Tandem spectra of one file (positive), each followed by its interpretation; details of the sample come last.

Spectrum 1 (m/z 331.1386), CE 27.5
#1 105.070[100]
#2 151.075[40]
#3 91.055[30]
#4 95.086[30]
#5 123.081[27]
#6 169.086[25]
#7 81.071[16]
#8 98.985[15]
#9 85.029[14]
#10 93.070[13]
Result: Fragments: 151.075 C9H11O2+, 105.070 C8H9+, 95.086 C7H11+, 91.055 C7H7+. Composition C15H23O8+; not identified further. Estimated probability 1.00.

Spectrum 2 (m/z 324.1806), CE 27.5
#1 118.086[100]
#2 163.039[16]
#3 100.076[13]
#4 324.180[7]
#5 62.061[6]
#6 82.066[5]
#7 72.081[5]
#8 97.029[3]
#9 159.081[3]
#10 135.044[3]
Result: Main product ions: 163.039 C9H7O3+, 118.086 C5H12NO2+. C17H26NO5+; most likely C17H25NO5 as [M+H]+. No structure assigned. Estimated probability 0.79.

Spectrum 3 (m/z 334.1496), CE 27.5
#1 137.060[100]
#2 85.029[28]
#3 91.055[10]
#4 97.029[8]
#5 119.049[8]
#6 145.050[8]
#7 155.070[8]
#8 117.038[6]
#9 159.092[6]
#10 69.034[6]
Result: Fragments: 137.060 C8H9O2+, 97.029 C5H5O2+, 91.055 C7H7+, 85.029 C4H5O2+. C14H24NO8+; most likely C14H20O8 as [M+NH4]+. No structure assigned. Class: Organooxygen compounds. Estimated probability 0.97.
Ranked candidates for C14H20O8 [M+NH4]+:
- 2-Hydroxy-4-(2-hydroxyethyl)phenyl-beta-D-glucopyranoside, OCCc1ccc(OC2OC(CO)C(O)C(O)C2O)c(O)c1: 20%
- Cimidahurinine, OCCc1ccc(O)c(OC2OC(CO)C(O)C(O)C2O)c1: 9%
- other: 71%

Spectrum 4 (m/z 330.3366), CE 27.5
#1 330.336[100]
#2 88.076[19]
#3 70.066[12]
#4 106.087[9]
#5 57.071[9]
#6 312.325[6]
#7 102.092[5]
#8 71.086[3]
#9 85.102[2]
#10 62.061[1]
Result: Fragments: 71.086 C5H11+, 57.071 C4H9+. Composition C20H44NO2+; not identified further. Estimated probability 1.00.

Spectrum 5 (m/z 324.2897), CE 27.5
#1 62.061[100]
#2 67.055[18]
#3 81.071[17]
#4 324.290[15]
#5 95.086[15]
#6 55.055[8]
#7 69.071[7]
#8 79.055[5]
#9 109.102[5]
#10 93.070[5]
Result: Assigned ions: 67.055 C5H7+, 62.061 C2H8NO+. Lipid NAE 18:2 (C20H37NO2, [M+H]+); chains and positions are not fixed. Estimated probability 0.99.

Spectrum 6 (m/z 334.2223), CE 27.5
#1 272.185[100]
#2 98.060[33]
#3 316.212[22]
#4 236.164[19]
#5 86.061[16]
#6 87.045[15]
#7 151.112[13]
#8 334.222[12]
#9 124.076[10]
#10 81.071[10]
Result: Fragments: 316.212 C16H30NO5+, 272.185 C14H26NO4+, 236.164 C14H22NO2+, 98.060 C5H8NO+. C16H32NO6+; most likely C16H31NO6 as [M+H]+. No structure assigned. Estimated probability 0.99.

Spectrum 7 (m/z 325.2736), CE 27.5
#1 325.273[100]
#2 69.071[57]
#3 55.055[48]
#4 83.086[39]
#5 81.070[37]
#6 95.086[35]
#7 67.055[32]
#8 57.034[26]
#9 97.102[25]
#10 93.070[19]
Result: Assigned ions: 69.071 C5H9+, 55.055 C4H7+. C20H37O3+; most likely C20H38O4 as [M+H-H2O]+. No structure assigned. Class: Glycerolipids. Estimated probability 0.91.

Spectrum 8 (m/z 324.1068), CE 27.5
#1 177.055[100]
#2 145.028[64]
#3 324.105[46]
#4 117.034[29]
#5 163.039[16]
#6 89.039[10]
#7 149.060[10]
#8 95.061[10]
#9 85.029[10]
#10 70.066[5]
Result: Assigned ions: 177.055 C10H9O3+, 145.028 C9H5O2+, 117.034 C8H5O+. Composition C15H18NO7+; not identified further. Estimated probability 1.00.

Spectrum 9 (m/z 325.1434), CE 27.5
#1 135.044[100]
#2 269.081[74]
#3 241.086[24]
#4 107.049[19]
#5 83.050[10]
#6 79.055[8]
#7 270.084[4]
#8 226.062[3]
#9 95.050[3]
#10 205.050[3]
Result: Composition C20H21O4+; not identified further. Estimated probability 0.99.

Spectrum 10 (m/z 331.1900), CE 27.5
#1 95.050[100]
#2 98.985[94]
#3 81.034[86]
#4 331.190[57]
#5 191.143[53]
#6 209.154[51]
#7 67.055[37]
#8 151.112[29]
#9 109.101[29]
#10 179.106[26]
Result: Fragments: 209.154 C13H21O2+, 191.143 C13H19O+, 151.112 C10H15O+, 95.050 C6H7O+, 81.034 C5H5O+, 67.055 C5H7+. Composition C20H27O4+; not identified further. Estimated probability 1.00.

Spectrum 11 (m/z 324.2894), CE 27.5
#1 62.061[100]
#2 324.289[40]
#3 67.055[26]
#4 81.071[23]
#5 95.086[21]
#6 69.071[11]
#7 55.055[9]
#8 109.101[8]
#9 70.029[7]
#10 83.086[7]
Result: Peaks explained: 67.055 C5H7+, 62.061 C2H8NO+. Lipid NAE 18:2 (C20H37NO2, [M+H]+); chains and positions are not fixed. Estimated probability 0.98.

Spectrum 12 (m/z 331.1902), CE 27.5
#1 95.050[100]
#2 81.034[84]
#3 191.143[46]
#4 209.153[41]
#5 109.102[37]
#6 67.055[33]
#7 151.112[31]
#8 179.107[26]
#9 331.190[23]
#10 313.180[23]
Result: Main product ions: 209.153 C13H21O2+, 191.143 C13H19O+, 95.050 C6H7O+, 81.034 C5H5O+. Composition C20H27O4+; not identified further. Estimated probability 1.00.

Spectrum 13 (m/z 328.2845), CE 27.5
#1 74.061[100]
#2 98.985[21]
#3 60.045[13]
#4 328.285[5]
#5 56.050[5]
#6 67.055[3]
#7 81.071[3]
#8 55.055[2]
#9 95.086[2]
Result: Assigned ions: 74.061 C3H8NO+, 60.045 C2H6NO+, 56.050 C3H6N+. Composition C19H38NO3+; not identified further. Estimated probability 1.00.

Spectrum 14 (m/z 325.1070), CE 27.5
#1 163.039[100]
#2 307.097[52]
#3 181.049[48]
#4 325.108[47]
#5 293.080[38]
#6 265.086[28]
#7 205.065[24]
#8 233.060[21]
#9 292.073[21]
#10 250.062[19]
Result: Main product ions: 307.097 C19H15O4+, 293.080 C18H13O4+, 181.049 C9H9O4+, 163.039 C9H7O3+. Composition C19H17O5+; not identified further. Estimated probability 1.00.

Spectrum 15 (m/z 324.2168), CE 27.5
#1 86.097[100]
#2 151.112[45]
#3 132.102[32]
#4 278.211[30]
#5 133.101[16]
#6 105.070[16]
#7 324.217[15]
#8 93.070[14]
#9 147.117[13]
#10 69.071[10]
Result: Peaks explained: 151.112 C10H15O+, 86.097 C5H12N+. [M+H]+ of JA-L-Ile (C18H29NO4); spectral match. C1(=O)CCC(CC(=O)NC(C(=O)O)C(C)CC)C1CC=CCC Regioisomers cannot be ruled out by MS2. (Organic acids and derivatives > Carboxylic acids and derivatives).

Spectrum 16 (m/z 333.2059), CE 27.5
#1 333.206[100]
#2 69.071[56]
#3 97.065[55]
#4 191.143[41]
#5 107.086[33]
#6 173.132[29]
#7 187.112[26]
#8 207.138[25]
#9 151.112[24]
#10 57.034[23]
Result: Fragment formulas: 191.143 C13H19O+, 97.065 C6H9O+, 69.071 C5H9+. Composition C20H29O4+; not identified further. Estimated probability 1.00.

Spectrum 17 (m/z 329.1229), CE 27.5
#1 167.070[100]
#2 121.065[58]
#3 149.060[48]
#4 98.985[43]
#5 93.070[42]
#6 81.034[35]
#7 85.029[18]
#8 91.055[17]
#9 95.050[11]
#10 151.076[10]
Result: Composition C15H21O8+; not identified further. Class: Prenol lipids. Estimated probability 1.00.

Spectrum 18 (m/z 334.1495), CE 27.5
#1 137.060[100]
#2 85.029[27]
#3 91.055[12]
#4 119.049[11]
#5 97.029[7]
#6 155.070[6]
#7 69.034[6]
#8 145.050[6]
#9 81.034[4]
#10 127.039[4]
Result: C14H24NO8+; most likely C14H20O8 as [M+NH4]+. No structure assigned. Class: Organooxygen compounds. Estimated probability 0.99.
Ranked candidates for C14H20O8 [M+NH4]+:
- 2-Hydroxy-4-(2-hydroxyethyl)phenyl-beta-D-glucopyranoside, OCCc1ccc(OC2OC(CO)C(O)C(O)C2O)c(O)c1: 20%
- Cimidahurinine, OCCc1ccc(O)c(OC2OC(CO)C(O)C(O)C2O)c1: 9%
- other: 71%

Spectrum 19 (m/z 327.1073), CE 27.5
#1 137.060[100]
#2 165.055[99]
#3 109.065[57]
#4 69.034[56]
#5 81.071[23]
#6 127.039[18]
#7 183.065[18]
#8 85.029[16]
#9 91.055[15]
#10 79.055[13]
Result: Fragments: 165.055 C9H9O3+, 137.060 C8H9O2+, 127.039 C6H7O3+, 109.065 C7H9O+, 81.071 C6H9+, 69.034 C4H5O+. Composition C15H19O8+; not identified further. Estimated probability 0.97.

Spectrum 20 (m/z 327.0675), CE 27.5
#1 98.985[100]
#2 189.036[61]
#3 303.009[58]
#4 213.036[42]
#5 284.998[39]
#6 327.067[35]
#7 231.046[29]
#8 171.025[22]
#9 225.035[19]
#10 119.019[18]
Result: Not annotated.

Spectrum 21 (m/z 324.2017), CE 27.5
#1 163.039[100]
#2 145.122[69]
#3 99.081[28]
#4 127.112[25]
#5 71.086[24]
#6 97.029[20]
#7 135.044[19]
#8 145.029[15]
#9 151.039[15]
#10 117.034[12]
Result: Main product ions: 163.039 C9H7O3+, 145.122 C8H17O2+. C14H30NO7+; most likely C14H26O7 as [M+NH4]+. No structure assigned. Class: Fatty Acyls. Estimated probability 0.94.
Ranked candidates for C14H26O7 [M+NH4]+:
- 1-(beta-d-glucopyranosyloxy)-3-octanone, CCCCCC(=O)CCOC1OC(CO)C(O)C(O)C1O: 48%
- other: 52%

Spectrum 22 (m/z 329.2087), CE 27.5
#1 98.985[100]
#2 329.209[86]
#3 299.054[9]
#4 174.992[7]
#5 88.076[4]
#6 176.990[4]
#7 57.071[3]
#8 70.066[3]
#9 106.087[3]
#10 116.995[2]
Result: Unknown.

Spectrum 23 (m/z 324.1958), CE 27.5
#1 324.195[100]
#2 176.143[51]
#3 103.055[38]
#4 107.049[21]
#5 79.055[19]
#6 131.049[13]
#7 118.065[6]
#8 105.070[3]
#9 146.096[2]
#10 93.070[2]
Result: Assigned ions: 176.143 C12H18N+, 107.049 C7H7O+, 103.055 C8H7+. Composition C21H26NO2+; not identified further. Estimated probability 0.99.

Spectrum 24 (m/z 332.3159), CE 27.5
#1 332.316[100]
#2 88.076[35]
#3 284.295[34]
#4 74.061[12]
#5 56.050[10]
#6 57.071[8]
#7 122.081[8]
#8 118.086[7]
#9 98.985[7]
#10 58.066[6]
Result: Assigned ions: 284.295 C18H38NO+, 88.076 C4H10NO+, 74.061 C3H8NO+. Composition C19H42NO3+; not identified further. Class: Organonitrogen compounds. Estimated probability 0.97.
Ranked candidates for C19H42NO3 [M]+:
- CCCCCCCCCCCCCCC[N+](O)(CCO)CCO (in silico): 14%
- other: 86%

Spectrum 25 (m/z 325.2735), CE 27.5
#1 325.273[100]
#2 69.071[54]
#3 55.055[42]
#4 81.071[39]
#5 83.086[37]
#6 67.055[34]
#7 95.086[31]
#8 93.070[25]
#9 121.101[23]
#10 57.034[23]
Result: Fragment formulas: 69.071 C5H9+, 55.055 C4H7+. C20H37O3+; most likely C20H38O4 as [M+H-H2O]+. No structure assigned. Class: Glycerolipids. Estimated probability 0.91.

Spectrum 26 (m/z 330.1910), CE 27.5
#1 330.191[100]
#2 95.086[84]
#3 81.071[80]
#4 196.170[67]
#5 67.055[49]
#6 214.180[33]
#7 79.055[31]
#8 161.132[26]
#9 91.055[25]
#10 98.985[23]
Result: Fragment formulas: 196.170 C12H22NO+, 95.086 C7H11+, 81.071 C6H9+. Composition C16H28NO6+; not identified further. Estimated probability 0.91.

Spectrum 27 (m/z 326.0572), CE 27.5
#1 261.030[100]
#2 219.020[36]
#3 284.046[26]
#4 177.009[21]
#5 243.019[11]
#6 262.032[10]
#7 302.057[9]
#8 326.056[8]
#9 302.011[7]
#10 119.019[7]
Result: Not annotated.

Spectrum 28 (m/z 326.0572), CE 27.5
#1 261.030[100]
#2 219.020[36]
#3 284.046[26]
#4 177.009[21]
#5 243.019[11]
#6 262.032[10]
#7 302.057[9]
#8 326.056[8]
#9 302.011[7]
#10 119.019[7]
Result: No annotation.

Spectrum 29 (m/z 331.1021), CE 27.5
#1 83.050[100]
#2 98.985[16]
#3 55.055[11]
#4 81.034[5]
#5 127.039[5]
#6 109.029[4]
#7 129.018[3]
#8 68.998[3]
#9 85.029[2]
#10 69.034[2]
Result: Fragments: 83.050 C5H7O+, 81.034 C5H5O+, 55.055 C4H7+. Composition C14H19O9+; not identified further. Estimated probability 0.99.

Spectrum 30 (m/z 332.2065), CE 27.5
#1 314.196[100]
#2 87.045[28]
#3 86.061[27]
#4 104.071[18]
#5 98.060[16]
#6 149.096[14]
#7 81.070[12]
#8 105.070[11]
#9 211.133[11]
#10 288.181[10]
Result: Main product ions: 314.196 C16H28NO5+, 104.071 C4H10NO2+, 87.045 C4H7O2+, 86.061 C4H8NO+. C16H30NO6+; most likely C16H29NO6 as [M+H]+. No structure assigned. Estimated probability 0.78.

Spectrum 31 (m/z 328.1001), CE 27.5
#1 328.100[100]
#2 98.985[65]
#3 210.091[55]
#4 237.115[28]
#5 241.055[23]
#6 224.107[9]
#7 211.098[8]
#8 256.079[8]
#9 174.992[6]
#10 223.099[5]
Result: Unknown.

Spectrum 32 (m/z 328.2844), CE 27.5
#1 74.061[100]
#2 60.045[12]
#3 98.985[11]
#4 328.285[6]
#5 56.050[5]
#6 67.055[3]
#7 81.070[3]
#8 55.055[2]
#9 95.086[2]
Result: Fragments: 74.061 C3H8NO+, 60.045 C2H6NO+, 56.050 C3H6N+. Composition C19H38NO3+; not identified further. Estimated probability 1.00.

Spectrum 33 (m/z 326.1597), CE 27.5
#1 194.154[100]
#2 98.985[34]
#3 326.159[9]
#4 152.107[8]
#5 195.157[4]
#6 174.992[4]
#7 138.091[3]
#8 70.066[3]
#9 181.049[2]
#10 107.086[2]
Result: Unassigned.

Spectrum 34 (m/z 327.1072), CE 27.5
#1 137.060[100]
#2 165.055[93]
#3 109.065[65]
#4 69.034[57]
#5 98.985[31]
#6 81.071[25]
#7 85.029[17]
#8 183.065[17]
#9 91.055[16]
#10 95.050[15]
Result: Fragment formulas: 165.055 C9H9O3+, 137.060 C8H9O2+, 109.065 C7H9O+, 69.034 C4H5O+. Composition C15H19O8+; not identified further. Estimated probability 0.97.

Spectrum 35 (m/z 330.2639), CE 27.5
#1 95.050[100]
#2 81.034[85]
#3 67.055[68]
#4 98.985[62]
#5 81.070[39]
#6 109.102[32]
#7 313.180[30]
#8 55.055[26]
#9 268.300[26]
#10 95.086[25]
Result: Peaks explained: 109.102 C8H13+, 95.050 C6H7O+, 81.070 C6H9+, 81.034 C5H5O+, 67.055 C5H7+, 55.055 C4H7+. Composition C18H36NO4+; not identified further. Estimated probability 1.00.

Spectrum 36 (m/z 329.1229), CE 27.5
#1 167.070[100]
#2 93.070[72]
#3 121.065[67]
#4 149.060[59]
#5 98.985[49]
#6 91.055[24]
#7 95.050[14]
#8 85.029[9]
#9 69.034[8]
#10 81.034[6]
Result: Assigned ions: 167.070 C9H11O3+, 149.060 C9H9O2+, 121.065 C8H9O+, 95.050 C6H7O+, 93.070 C7H9+, 91.055 C7H7+. C15H21O8+; most likely C15H20O8 as [M+H]+. No structure assigned. Class: Prenol lipids. Estimated probability 0.71.

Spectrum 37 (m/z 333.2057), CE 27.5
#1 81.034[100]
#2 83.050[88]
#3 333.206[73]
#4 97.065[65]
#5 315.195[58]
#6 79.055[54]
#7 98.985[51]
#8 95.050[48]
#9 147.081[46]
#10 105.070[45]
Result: Assigned ions: 315.195 C20H27O3+, 97.065 C6H9O+, 95.050 C6H7O+, 83.050 C5H7O+, 81.034 C5H5O+, 79.055 C6H7+. C20H29O4+; most likely C20H28O4 as [M+H]+. No structure assigned. Estimated probability 0.84.

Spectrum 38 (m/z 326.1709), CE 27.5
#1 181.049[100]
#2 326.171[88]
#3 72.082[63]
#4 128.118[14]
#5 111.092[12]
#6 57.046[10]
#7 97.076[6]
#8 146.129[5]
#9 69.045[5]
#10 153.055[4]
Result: Fragments: 181.049 C9H9O4+, 128.118 C6H14N3+, 72.082 C4H10N+. C15H24N3O5+; most likely C15H23N3O5 as [M+H]+. No structure assigned. Class: Benzene and substituted derivatives. Estimated probability 0.99.
Ranked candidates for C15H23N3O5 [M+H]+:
- CNC(=N)NCCCCOC(=O)c1cc(OC)c(O)c(OC)c1 (in silico): 13%
- other: 87%

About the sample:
Organism listed for the study: Leonurus japonicus
MS platform: Q Exactive
Project: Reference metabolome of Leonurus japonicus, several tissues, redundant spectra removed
